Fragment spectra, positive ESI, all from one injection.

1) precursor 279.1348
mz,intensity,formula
70.0660,9,C4H8N+ pyrrolinium (proline/pyrrolidine immonium)
91.0553,21,C7H7+ benzyl/tropylium
110.0705,7,
116.0709,23,C5H10NO2+ (*N1CCCC1C(=O)O)
118.0662,3,C8H8N+
119.0492,23,C8H7O+
120.0536,4,
136.0764,100,C8H10NO+ tyrosine immonium
137.0801,8,
147.0437,4,
Interpretation: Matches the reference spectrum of tyrosyl-proline. Formula C14H18N2O4, ion [M+H]+, structure NC(Cc1ccc(O)cc1)C(=O)N1CCCC1C(=O)O. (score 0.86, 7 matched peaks). tR 1.4 min.

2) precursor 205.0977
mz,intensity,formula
91.0552,5,C7H7+
115.0555,16,C9H7+ (C2H6N2O2 lost)
117.0585,11,
118.0658,95,C8H8N+ (*c1c[nH]c2ccccc12)
119.0684,5,
130.0654,15,C9H8N+ indolylmethyl (quinolinium)
132.0810,29,C9H10N+ (*Cc1c[nH]c2ccccc12)
142.0658,19,C10H8N+ (CH5NO2 lost)
143.0730,35,
144.0809,46,C10H10N+ (CH3NO2 lost)
145.0822,3,
146.0607,100,C9H8NO+ (C2H5NO lost)
147.0642,4,
159.0930,16,C10H11N2+ tryptophan immonium
170.0613,19,C11H8NO+ (H2O + NH3 lost)
188.0713,15,C11H10NO2+ (NH3 lost)
Interpretation: [M+H]+ of Tryptophan (C11H12N2O2); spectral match. NC(Cc1c[nH]c2ccccc12)C(=O)O. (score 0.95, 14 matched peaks). tR 1.5 min.

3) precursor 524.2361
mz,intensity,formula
86.0972,14,C5H12N+
133.0616,18,C4H9N2O3+
136.0766,100,C8H10NO+
137.0792,8,
171.0403,3,
185.0557,6,
188.0674,4,C6H10N3O4+
213.0521,10,C8H9N2O5+
230.0777,6,C8H12N3O5+
231.0622,22,C8H11N2O6+
248.0890,30,C8H14N3O6+
249.0904,3,
249.1606,50,C14H21N2O2+
250.1638,9,
251.1027,10,
277.1553,8,
279.0985,14,C13H15N2O5+
392.1829,8,
411.1516,5,C17H23N4O8+
Interpretation: Likely formula C23H33N5O9 ([M+H]+, ion C23H34N5O9+). tR 1.7 min.

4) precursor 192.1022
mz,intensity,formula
91.0588,2,
106.0659,6,C7H8N+ (C4H6O2 lost)
107.0499,7,C7H7O+ (C4H7NO lost)
107.0730,7,
108.0820,11,C7H10N+ (C4H4O2 lost)
122.0607,4,C7H8NO+ (C4H6O lost)
132.0837,4,
134.0607,20,C8H8NO+ (C3H6O lost)
135.0441,6,C8H7O2+ (C3H7N lost)
149.0844,12,
150.0922,41,C9H12NO+ (C2H2O lost)
164.0700,6,
174.0948,5,
181.0733,12,
192.1025,100,precursor
Interpretation: Composition C11H14NO2+; not identified further. Class: Pyridines and derivatives. tR 2.9 min.

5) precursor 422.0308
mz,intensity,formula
70.0667,8,C4H8N+
84.0815,5,C5H10N+
110.0729,6,
120.0801,10,
129.1028,11,
130.0637,5,C7H9NNa+
146.0625,8,C9H8NO+
159.0908,11,
188.0738,12,
228.1474,8,
238.1005,22,
244.1367,5,
254.1638,4,
268.9878,5,C10H6O7P+
281.9970,100,
282.9984,21,
283.9923,60,
284.9933,5,
285.9891,11,C11H6NNaO5P+
365.2040,5,
379.0095,5,
405.0034,47,C15H11NaO10P+ (NH3 lost)
406.0069,7,
407.0010,34,
Interpretation: C15H14NNaO10P+ fits the precursor and fragments; [M+Na]+ of C15H14NO10P. Structure not assigned. tR 3.3 min.

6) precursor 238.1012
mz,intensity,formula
103.0555,30,C8H7+
104.0605,3,
115.0553,8,C9H7+
130.0664,36,C9H8N+
131.0741,100,
132.0815,36,C9H10N+
139.0322,97,C8H8Cl+ (C5H9NO lost)
140.0346,6,
141.0293,26,
150.0242,10,
151.0227,3,
152.0248,4,
166.0432,50,C9H9ClN+ (C4H8O lost)
167.0274,9,C9H8ClO+ (C4H9N lost)
167.0508,67,
168.0418,13,
169.0480,17,
184.0541,7,C9H11ClNO+ (C4H6 lost)
185.1215,3,
220.0907,4,
238.1011,36,precursor
Interpretation: Composition C13H17ClNO+; not identified further. tR 3.3 min.

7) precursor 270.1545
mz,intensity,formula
103.0557,5,C8H7+
131.0505,11,C9H7O+
132.0580,16,
134.0617,4,
148.0769,6,C9H10NO+
149.0849,36,
150.0887,4,
164.0305,6,
179.0542,3,
181.0577,14,
196.0808,100,C10H14NOS+ (C4H10O lost)
197.0842,9,
198.0777,3,
Interpretation: Likely formula C14H23NO2S ([M+H]+, ion C14H24NO2S+). tR 3.4 min.

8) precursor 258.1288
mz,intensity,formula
115.0557,13,C9H7+
116.0638,17,
132.0829,6,C9H10N+
133.0905,5,
151.0327,16,
153.0325,5,
168.0599,100,C9H11ClN+ (C4H10O2 lost)
169.0631,8,
170.0569,26,
Interpretation: Likely formula C13H20ClNO2 ([M+H]+, ion C13H21ClNO2+). tR 3.5 min.
Candidates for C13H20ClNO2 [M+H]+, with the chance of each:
- CC(NC(C)(C)CO)C(O)c1cccc(Cl)c1 0.39
- something else 0.61

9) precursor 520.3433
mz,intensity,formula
86.0985,5,
104.1086,20,C5H14NO+
125.0017,7,C2H6O4P+
184.0751,100,C5H15NO4P+
185.0791,7,
433.2331,3,
502.3322,4,C26H49NO6P+ (H2O lost)
520.3436,11,precursor
Interpretation: LPC 18:2, C26H50NO7P, [M+H]+; lysophosphatidylcholine by its class-specific fragments. tR 6.5 min.

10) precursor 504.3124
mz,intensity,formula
79.0573,4,
81.0710,14,C6H9+
93.0705,7,C7H9+
95.0858,13,C7H11+
105.0713,3,
107.0872,7,C8H11+
109.1030,11,C8H13+
123.1180,4,C9H15+
131.0867,5,C10H11+
135.1171,5,C10H15+
151.1142,3,
161.1362,3,
163.1487,4,
173.1333,5,C13H17+
332.2951,7,
363.2913,100,C23H39O3+
364.2957,24,
365.2976,3,
Interpretation: Fragments are those of a lysophosphatidylethanolamine. Mass fits LPE 20:3, C25H46NO7P, as [M+H]+. tR 6.5 min.

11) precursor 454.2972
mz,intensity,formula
81.0715,4,C6H9+
95.0869,3,
109.1031,5,C8H13+
140.0684,4,
155.0120,5,C3H8O5P+
173.0233,4,
255.2333,3,
256.0191,12,
258.0164,10,
282.2817,17,C18H36NO+
283.2879,3,
284.0140,3,
313.2769,100,C19H37O3+
314.2815,27,
315.2827,4,
434.1963,5,
435.1953,4,
452.1998,17,
Interpretation: Fragments are those of a lysophosphatidylethanolamine. Mass fits LPE 16:0, C21H44NO7P, as [M+H]+. tR 6.6 min.

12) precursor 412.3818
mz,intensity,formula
83.0861,5,C6H11+
85.0653,6,C5H9O+
101.0602,4,
102.0924,16,C5H12NO+
123.1187,4,C9H15+
255.2359,80,C16H31O2+
256.2375,22,
272.2606,7,C16H34NO2+
312.2924,100,C19H38NO2+
313.2968,25,
412.3799,36,precursor
Interpretation: Likely formula C25H49NO3 ([M+H]+, ion C25H50NO3+). tR 6.6 min.
Candidates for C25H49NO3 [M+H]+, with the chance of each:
- CCCCCCCCCCCCCC(=O)OCCN1C(C)(C)CC(O)CC1(C)C (in silico) 0.20
- something else 0.80

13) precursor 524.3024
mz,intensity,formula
88.0414,8,
98.9862,8,H4O4P+
135.1192,4,
149.1340,3,
155.0121,19,C3H8O5P+
173.0228,12,C3H10O6P+
184.0735,4,
265.2548,7,C18H33O+
339.2930,100,C21H39O3+
340.2951,22,
352.2870,11,C21H38NO3+
Interpretation: Tentative: LPS 18:1 (C24H46NO9P, [M+H]+). (lysophosphatidylserine). tR 6.7 min.

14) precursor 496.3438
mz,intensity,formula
86.0979,8,C5H12N+
104.1085,22,C5H14NO+
125.0012,5,C2H6O4P+
184.0754,100,C5H15NO4P+
185.0794,6,
313.2782,4,
478.3321,5,C24H49NO6P+ (H2O lost)
496.3435,11,precursor
Interpretation: LPC 16:0, C24H50NO7P, [M+H]+; lysophosphatidylcholine by its class-specific fragments. tR 6.7 min.

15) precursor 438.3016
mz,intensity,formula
155.0122,5,C3H8O5P+
266.2867,100,C18H36N+
267.2902,23,
284.2977,22,C18H38NO+
285.3017,7,
364.2633,6,
420.2912,6,C21H43NO5P+ (H2O lost)
438.2995,7,precursor
Interpretation: C21H44NO6P, seen as [M+H]+: LPE O-16:1. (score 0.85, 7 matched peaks). tR 6.7 min.

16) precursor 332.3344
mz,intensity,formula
91.0557,92,C7H7+
92.0589,4,
240.2713,96,C16H34N+ (C7H8 lost)
241.2750,12,
282.3172,4,
332.3339,100,precursor
Interpretation: [M]+ of C23H42N: Benzyl-dimethyl-tetradecylammonium, CCCCCCCCCCCCCC[N+](C)(C)Cc1ccccc1, or an isomer much like it. tR 6.9 min.
Candidates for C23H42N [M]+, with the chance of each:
- Benzyl-dimethyl-tetradecylammonium, CCCCCCCCCCCCCC[N+](C)(C)Cc1ccccc1 0.97
- something else 0.03

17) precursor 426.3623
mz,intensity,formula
85.0299,100,C4H5O2+
86.0333,3,
95.0873,3,
109.1032,4,
121.1033,3,
144.1035,16,C7H14NO2+
149.1361,4,
265.2544,5,C18H33O+
367.2844,7,C22H39O4+ (C3H9N lost)
368.2909,4,
426.3609,85,precursor
Interpretation: CAR 18:1, C25H47NO4, [M+H]+; acylcarnitine by its class-specific fragments. tR 6.9 min.

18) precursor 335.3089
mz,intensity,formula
97.0402,1,
100.0768,1,C5H10NO+
110.0982,2,C7H12N+
111.0555,1,C5H7N2O+
111.0932,1,C6H11N2+
125.0723,1,C6H9N2O+
131.0065,1,
135.0923,6,C8H11N2+
136.0769,1,
136.1009,17,
137.1030,1,
139.0890,1,
149.1089,6,C9H13N2+
150.1138,1,
153.1038,2,C8H13N2O+
163.1274,1,
177.1422,1,
191.1570,5,C12H19N2+
205.1715,1,C13H21N2+
233.2006,1,
236.2383,1,C16H30N+ (C5H9NO lost)
265.2668,2,C17H33N2+ (C4H6O lost)
281.2605,1,C17H33N2O+ (C4H6 lost)
292.2961,1,
317.2949,1,C21H37N2+ (H2O lost)
335.3090,100,precursor
Interpretation: Composition C21H39N2O+; not identified further. tR 7.0 min.

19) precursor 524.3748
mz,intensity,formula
86.0977,4,C5H12N+
104.1086,22,C5H14NO+
125.0014,6,C2H6O4P+
184.0751,100,C5H15NO4P+
185.0787,7,
258.1129,3,
341.3094,4,
506.3644,5,C26H53NO6P+ (H2O lost)
524.3748,19,precursor
Interpretation: LPC 18:0, C26H54NO7P, [M+H]+; lysophosphatidylcholine by its class-specific fragments. tR 7.3 min.

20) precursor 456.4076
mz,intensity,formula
85.0298,79,C4H5O2+
86.0323,7,
97.1024,4,C7H13+
140.0688,3,
144.1037,5,C7H14NO2+
397.3321,18,C24H45O4+ (C3H9N lost)
398.3350,3,
456.4066,100,precursor
Interpretation: acylcarnitine; CAR 20:0; C27H53NO4; [M+H]+. tR 7.9 min.

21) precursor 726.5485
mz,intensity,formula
95.0875,5,C7H11+
109.1023,3,
135.1183,4,
146.9837,6,
164.0096,4,
184.0760,7,
292.3026,6,C20H38N+
305.2877,3,
306.2884,4,
337.2769,100,C21H37O3+
338.2805,24,
339.2916,23,C21H39O3+
340.2976,5,
388.2621,4,C20H39NO4P+
390.2799,17,
391.2817,4,
538.4991,3,
540.4799,7,C36H62NO2+
542.4955,20,C36H64NO2+
543.4985,7,
585.5266,18,C39H69O3+
586.5308,11,
589.5236,6,C38H69O4+
664.4700,5,C38H67NO6P+ (C3H10O lost)
666.4874,18,C38H69NO6P+ (C3H8O lost)
667.4911,5,
680.4764,4,
723.5284,6,
Interpretation: Composition C41H77NO7P+; not identified further. Class: Glycerophospholipids. tR 8.2 min.

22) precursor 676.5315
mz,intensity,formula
83.0853,3,
85.1023,7,C6H13+
127.1501,4,
135.1171,4,
155.1815,5,C11H23+
184.0752,38,C5H15NO4P+
219.2144,4,
237.2261,4,
280.2673,11,C18H34NO+
281.2712,4,
311.2616,23,C19H35O3+
312.2660,4,
313.2822,3,
535.5120,100,C35H67O3+
536.5180,41,
537.5094,8,
575.5098,5,C37H67O4+
581.2517,6,
637.3122,6,
Interpretation: Composition C37H75NO7P+; not identified further. Class: Glycerophospholipids. tR 8.3 min.

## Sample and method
Organism or sample type: Homo sapiens
Mass spectrometer: maXis
Preparation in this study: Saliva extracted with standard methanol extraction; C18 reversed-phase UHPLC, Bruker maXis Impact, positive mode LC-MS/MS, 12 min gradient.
Material: saliva
Treatment: before tooth brushing
Extract: methanol
Time: time point 1
Data set: SEED - Saliva Metabolomics
Repository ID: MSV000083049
